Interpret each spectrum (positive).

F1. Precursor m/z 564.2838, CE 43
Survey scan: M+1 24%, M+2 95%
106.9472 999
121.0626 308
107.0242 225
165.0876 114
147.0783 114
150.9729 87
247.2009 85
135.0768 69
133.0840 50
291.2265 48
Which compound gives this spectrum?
Not annotated. Retention 9.6 min.

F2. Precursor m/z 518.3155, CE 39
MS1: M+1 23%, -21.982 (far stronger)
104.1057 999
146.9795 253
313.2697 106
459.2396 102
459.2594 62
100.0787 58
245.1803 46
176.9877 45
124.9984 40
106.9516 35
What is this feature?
[M+Na]+ of LPC 16:0, C24H50NO7P. Retention 9.6 min.
Peaks:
m/z 104.1057 C5H14NO+
m/z 313.2697 C19H37O3+

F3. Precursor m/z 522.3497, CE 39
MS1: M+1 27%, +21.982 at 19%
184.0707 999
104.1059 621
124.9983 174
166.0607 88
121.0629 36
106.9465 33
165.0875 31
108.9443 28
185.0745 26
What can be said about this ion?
LPC 18:1, C26H52NO7P, [M+H]+; lysophosphatidylcholine by its class-specific fragments. Retention 9.7 min.
Peaks:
m/z 104.1059 C5H14NO+
m/z 124.9983 C2H6O4P+
m/z 166.0607 C5H13NO3P+
m/z 184.0707 C5H15NO4P+

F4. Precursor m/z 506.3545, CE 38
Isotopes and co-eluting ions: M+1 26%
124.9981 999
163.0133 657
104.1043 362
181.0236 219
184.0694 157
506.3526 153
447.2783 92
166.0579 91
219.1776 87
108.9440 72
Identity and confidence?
Composition C26H53NO6P+; not identified further. Class: Glycerophospholipids. Retention 9.7 min.
Peaks:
m/z 124.9981 C2H6O4P+
m/z 163.0133 C5H8O4P+
m/z 181.0236 C5H10O5P+
m/z 506.3526 C26H53NO6P+ precursor

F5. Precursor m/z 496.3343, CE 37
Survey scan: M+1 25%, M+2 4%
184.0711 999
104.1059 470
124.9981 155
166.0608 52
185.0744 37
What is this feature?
Level 3: LPC 16:0 | C24H50NO7P | [M+H]+. Branching and the place of the chain on the backbone are not determined. Retention 9.8 min.
Peaks:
m/z 104.1059 C5H14NO+
m/z 124.9981 C2H6O4P+
m/z 166.0608 C5H13NO3P+
m/z 184.0711 C5H15NO4P+

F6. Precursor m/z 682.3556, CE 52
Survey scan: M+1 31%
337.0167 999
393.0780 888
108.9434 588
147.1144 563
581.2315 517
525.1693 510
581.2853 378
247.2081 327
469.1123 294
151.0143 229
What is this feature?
No annotation. Retention 9.8 min.

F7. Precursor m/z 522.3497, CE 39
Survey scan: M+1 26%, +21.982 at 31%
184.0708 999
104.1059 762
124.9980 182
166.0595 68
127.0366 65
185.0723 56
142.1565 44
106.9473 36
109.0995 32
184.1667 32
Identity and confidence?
Fragments are those of a lysophosphatidylcholine. Mass fits LPC 18:1, C26H52NO7P, as [M+H]+. Retention 9.9 min.
Peaks:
m/z 104.1059 C5H14NO+
m/z 124.9980 C2H6O4P+
m/z 184.0708 C5H15NO4P+

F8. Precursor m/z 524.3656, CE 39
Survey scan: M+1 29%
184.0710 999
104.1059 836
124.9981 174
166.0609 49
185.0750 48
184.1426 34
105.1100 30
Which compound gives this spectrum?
Fragments are those of a lysophosphatidylcholine. Mass fits LPC 18:0, C26H54NO7P, as [M+H]+. The spectrum gives chain length, not branching or attachment site. Retention 10.0 min.
Peaks:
m/z 104.1059 C5H14NO+
m/z 124.9981 C2H6O4P+
m/z 166.0609 C5H13NO3P+
m/z 184.0710 C5H15NO4P+

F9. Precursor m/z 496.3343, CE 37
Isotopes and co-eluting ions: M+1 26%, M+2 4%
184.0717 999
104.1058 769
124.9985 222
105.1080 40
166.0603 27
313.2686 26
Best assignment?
LPC 16:0, C24H50NO7P, [M+H]+; lysophosphatidylcholine by its class-specific fragments. Branching and the place of the chain on the backbone are not determined. Retention 10.0 min.
Peaks:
m/z 104.1058 C5H14NO+
m/z 124.9985 C2H6O4P+
m/z 184.0717 C5H15NO4P+

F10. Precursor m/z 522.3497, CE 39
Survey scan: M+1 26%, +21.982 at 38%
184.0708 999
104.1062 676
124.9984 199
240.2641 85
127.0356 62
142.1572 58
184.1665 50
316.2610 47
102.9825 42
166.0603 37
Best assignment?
[M+H]+ of LPC 18:1, C26H52NO7P (rule-based lipid annotation). Retention 10.0 min.
Peaks:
m/z 104.1062 C5H14NO+
m/z 124.9984 C2H6O4P+
m/z 142.1572 C9H20N+
m/z 184.0708 C5H15NO4P+

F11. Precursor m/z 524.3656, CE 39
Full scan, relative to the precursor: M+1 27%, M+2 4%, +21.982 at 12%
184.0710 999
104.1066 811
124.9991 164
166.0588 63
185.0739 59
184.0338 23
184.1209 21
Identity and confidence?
Level 3: LPC 18:0 | C26H54NO7P | [M+H]+. The spectrum gives chain length, not branching or attachment site. Retention 10.2 min.
Peaks:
m/z 104.1066 C5H14NO+
m/z 124.9991 C2H6O4P+
m/z 184.0710 C5H15NO4P+

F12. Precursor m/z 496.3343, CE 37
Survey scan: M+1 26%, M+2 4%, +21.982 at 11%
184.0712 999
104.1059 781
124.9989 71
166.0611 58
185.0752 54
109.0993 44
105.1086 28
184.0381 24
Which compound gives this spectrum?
Fragments are those of a lysophosphatidylcholine. Mass fits LPC 16:0, C24H50NO7P, as [M+H]+. Branching and the place of the chain on the backbone are not determined. Retention 10.2 min.
Peaks:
m/z 104.1059 C5H14NO+
m/z 109.0993 C8H13+
m/z 124.9989 C2H6O4P+
m/z 166.0611 C5H13NO3P+
m/z 184.0712 C5H15NO4P+

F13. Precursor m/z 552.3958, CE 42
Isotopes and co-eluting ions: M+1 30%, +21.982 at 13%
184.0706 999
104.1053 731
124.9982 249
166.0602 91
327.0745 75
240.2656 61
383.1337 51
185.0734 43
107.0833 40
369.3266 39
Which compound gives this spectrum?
[M+H]+ of LPC 20:0, C28H58NO7P (rule-based lipid annotation). Branching and the place of the chain on the backbone are not determined. Retention 10.3 min.
Peaks:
m/z 104.1053 C5H14NO+
m/z 124.9982 C2H6O4P+
m/z 184.0706 C9H12O4+•
m/z 240.2656 C16H34N+

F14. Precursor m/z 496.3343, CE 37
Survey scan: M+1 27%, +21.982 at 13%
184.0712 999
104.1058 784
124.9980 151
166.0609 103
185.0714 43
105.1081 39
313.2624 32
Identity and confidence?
Level 3: LPC 16:0 | C24H50NO7P | [M+H]+. Branching and the place of the chain on the backbone are not determined. Retention 10.4 min.
Peaks:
m/z 104.1058 C5H14NO+
m/z 124.9980 C2H6O4P+
m/z 166.0609 C5H13NO3P+
m/z 184.0712 C5H15NO4P+

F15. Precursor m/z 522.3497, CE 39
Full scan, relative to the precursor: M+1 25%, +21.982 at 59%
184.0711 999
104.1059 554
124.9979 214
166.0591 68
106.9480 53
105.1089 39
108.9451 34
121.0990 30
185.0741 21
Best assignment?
Lipid: LPC 18:1 (C26H52NO7P, [M+H]+). Retention 10.4 min.
Peaks:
m/z 104.1059 C5H14NO+
m/z 124.9979 C2H6O4P+
m/z 184.0711 C5H15NO4P+

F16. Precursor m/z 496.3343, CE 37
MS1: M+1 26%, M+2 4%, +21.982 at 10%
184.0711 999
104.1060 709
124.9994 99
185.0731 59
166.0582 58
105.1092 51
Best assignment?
Lipid: LPC 16:0 (C24H50NO7P, [M+H]+). Retention 10.6 min.
Peaks:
m/z 104.1060 C5H14NO+
m/z 124.9994 C2H6O4P+
m/z 184.0711 C5H15NO4P+

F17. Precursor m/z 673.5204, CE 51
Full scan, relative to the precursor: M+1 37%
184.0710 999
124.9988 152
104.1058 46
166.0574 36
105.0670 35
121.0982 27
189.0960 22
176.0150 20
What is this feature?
[M+H]+ of SM 32:2;O2, C37H73N2O6P (rule-based lipid annotation). Sum composition; the individual chains are not resolved. Retention 10.6 min.
Peaks:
m/z 104.1058 C5H14NO+
m/z 124.9988 C2H6O4P+
m/z 184.0710 C5H15NO4P+

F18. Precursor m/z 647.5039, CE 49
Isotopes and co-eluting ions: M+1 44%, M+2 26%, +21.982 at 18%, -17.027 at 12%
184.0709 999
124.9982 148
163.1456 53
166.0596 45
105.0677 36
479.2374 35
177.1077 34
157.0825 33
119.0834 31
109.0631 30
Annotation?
Level 3: SM 30:1;O2 | C35H71N2O6P | [M+H]+. Retention 10.7 min.
Peaks:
m/z 124.9982 C2H6O4P+
m/z 184.0709 C5H15NO4P+

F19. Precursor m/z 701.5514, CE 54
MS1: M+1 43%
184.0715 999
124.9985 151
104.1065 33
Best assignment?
[M+H]+ of SM 34:2;O2, C39H77N2O6P. Retention 10.7 min.
Peaks:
m/z 124.9985 C2H6O4P+
m/z 184.0715 C5H15NO4P+

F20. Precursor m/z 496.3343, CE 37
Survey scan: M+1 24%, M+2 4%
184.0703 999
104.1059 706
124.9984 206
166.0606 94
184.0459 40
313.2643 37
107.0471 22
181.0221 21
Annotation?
lysophosphatidylcholine; LPC 16:0; C24H50NO7P; [M+H]+. Retention 10.7 min.
Peaks:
m/z 104.1059 C5H14NO+
m/z 124.9984 C2H6O4P+
m/z 166.0606 C5H13NO3P+

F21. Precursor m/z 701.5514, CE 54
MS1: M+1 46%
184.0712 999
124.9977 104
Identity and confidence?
Fragments are those of a sphingomyelin. Mass fits SM 34:2;O2, C39H77N2O6P, as [M+H]+. Only the total of carbons and double bonds is known. Retention 10.9 min.
Peaks:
m/z 124.9977 C4HN2O3+
m/z 184.0712 C5H15NO4P+

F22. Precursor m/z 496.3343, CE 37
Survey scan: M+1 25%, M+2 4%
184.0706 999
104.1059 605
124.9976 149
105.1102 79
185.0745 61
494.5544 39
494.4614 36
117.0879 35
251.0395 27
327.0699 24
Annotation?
lysophosphatidylcholine; LPC 16:0; C24H50NO7P; [M+H]+. The spectrum gives chain length, not branching or attachment site. Retention 10.9 min.
Peaks:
m/z 104.1059 C5H14NO+
m/z 184.0706 C9H12O4+•

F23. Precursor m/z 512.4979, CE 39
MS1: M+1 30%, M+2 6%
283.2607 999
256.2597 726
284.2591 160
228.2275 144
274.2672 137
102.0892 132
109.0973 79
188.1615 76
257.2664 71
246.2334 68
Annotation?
No annotation. Retention 10.9 min.

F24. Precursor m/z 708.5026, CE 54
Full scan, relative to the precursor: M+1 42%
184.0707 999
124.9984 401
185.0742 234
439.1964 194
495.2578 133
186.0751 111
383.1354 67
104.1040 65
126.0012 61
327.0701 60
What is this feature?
Unknown. Retention 11.0 min.

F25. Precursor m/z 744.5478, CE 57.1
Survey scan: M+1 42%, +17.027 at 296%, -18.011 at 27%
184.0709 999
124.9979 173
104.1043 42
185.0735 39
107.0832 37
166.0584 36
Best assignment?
Composition C41H79NO8P+; not identified further. Class: Glycerophospholipids. Retention 11.1 min.
Peaks:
m/z 124.9979 C2H6O4P+
m/z 184.0709 C5H15NO4P+

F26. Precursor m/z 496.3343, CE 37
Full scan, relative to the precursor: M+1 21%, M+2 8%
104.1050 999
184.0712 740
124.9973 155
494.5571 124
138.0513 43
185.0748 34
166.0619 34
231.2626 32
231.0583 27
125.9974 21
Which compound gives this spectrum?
LPC 16:0, C24H50NO7P, [M+H]+; lysophosphatidylcholine by its class-specific fragments. Branching and the place of the chain on the backbone are not determined. Retention 11.1 min.
Peaks:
m/z 184.0712 C5H15NO4P+

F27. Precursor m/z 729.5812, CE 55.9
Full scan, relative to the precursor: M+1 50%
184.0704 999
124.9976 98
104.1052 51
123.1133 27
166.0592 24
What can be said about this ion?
Lipid: SM 36:2;O2 (C41H81N2O6P, [M+H]+). Sum composition; the individual chains are not resolved. Retention 11.2 min.
Peaks:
m/z 104.1052 C5H14NO+
m/z 124.9976 C4HN2O3+

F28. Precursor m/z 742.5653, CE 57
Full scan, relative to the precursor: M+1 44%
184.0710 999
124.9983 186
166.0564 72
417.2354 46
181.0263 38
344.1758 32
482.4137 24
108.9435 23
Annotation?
Level 3: PC O-34:3 | C42H80NO7P | [M+H]+. Only the total of carbons and double bonds is known. Retention 11.4 min.
Peaks:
m/z 124.9983 C2H6O4P+
m/z 184.0710 C5H15NO4P+
m/z 417.2354 C21H38O6P+

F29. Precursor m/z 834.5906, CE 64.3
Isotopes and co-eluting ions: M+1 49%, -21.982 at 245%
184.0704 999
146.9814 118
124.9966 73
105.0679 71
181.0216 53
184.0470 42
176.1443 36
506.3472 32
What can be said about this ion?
Composition C48H85NO8P+; not identified further. Class: Glycerophospholipids. Retention 11.5 min.
Peaks:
m/z 184.0704 C9H12O4+•

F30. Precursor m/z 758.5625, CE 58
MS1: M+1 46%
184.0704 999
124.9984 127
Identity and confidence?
Composition C42H81NO8P+; not identified further. Class: Glycerophospholipids. Retention 11.5 min.
Peaks:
m/z 124.9984 C2H6O4P+
m/z 184.0704 C9H12O4+•

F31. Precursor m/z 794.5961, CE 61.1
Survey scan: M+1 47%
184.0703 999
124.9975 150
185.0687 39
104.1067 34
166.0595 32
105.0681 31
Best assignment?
[M+H]+ of PC O-38:5, C46H84NO7P (rule-based lipid annotation). Only the total of carbons and double bonds is known. Retention 11.5 min.

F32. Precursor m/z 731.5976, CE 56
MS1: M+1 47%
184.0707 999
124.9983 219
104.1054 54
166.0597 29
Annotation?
SM 36:1;O2, C41H83N2O6P, [M+H]+; sphingomyelin by its class-specific fragments. Only the total of carbons and double bonds is known. Retention 11.8 min.
Peaks:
m/z 104.1054 C5H14NO+
m/z 124.9983 C2H6O4P+

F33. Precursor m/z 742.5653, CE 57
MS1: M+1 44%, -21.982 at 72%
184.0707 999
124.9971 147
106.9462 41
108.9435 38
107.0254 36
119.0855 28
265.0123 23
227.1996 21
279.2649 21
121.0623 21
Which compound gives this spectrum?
[M+H]+ of PC O-34:3, C42H80NO7P (rule-based lipid annotation). Retention 11.8 min.
Peaks:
m/z 184.0707 C5H15NO4P+

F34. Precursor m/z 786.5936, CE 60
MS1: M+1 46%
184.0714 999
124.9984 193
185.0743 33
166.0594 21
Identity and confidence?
Fragments are those of a phosphatidylcholine. Mass fits PC 36:2, C44H84NO8P, as [M+H]+. Sum composition; the individual chains are not resolved. Retention 11.9 min.
Peaks:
m/z 124.9984 C2H6O4P+
m/z 184.0714 C5H15NO4P+

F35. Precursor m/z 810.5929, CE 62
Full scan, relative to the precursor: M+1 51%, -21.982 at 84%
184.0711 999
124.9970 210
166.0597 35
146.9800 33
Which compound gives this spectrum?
Composition C44H86NNaO8P+; not identified further. Class: Glycerophospholipids. Another ion of the same compound would help confirm this. Retention 11.9 min.

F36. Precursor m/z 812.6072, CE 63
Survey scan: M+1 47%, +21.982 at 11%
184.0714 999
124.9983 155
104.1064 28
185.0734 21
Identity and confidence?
PC 38:3, C46H86NO8P, [M+H]+; phosphatidylcholine by its class-specific fragments. Retention 11.9 min.
Peaks:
m/z 124.9983 C2H6O4P+
m/z 184.0714 C5H15NO4P+

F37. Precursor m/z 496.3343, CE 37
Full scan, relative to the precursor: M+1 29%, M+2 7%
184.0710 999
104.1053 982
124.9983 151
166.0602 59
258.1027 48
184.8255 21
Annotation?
LPC 16:0, C24H50NO7P, [M+H]+; lysophosphatidylcholine by its class-specific fragments. Retention 12.0 min.
Peaks:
m/z 104.1053 C5H14NO+
m/z 124.9983 C2H6O4P+
m/z 184.0710 C5H15NO4P+

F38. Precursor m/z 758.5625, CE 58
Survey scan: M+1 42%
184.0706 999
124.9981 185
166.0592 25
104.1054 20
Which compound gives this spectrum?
Lipid: PC 34:2 (C42H80NO8P, [M+H]+). Retention 12.0 min.
Peaks:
m/z 124.9981 C2H6O4P+
m/z 184.0706 C9H12O4+•

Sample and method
Species: Homo sapiens
Mass spectrometer: Agilent 6550 QTOF
Sample metadata: method: RPLC positive mode; material: follicular fluid; fertility status: Control; sample source: Follicular fluid
Study: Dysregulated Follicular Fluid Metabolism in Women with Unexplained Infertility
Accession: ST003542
